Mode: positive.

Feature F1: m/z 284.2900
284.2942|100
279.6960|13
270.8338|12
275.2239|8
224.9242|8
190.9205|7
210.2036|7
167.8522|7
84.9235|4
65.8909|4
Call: Unassigned. Elutes at 766 s.

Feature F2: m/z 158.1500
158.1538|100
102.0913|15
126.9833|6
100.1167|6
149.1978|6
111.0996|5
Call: No confident match or formula. Elutes at 770 s.

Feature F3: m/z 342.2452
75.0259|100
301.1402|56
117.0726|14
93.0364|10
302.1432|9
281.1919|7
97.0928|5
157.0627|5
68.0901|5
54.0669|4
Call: Unassigned. Elutes at 773 s.

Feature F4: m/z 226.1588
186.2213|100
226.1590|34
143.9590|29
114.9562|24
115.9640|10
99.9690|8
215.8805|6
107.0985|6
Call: Unknown. Elutes at 775 s.

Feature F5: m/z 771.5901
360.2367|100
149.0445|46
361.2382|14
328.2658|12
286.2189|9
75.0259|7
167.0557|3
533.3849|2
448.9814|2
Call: Unassigned. Elutes at 777 s.

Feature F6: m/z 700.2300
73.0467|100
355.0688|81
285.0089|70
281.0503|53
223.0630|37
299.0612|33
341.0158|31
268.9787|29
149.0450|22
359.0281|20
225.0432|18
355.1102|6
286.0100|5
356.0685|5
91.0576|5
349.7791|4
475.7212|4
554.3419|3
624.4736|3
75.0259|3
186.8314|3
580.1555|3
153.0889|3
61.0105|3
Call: No confident match or formula. Elutes at 783 s.

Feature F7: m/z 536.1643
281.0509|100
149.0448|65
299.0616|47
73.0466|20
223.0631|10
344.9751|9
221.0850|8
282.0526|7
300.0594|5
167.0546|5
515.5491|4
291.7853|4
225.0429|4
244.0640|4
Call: No annotation. Elutes at 786 s.

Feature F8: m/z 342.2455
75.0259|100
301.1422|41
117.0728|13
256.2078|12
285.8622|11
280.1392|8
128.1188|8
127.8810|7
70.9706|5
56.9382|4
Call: Unknown. Elutes at 795 s.

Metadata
Organisms in the study include: Bacteria, Fungi
MS platform: Q Exactive Plus
This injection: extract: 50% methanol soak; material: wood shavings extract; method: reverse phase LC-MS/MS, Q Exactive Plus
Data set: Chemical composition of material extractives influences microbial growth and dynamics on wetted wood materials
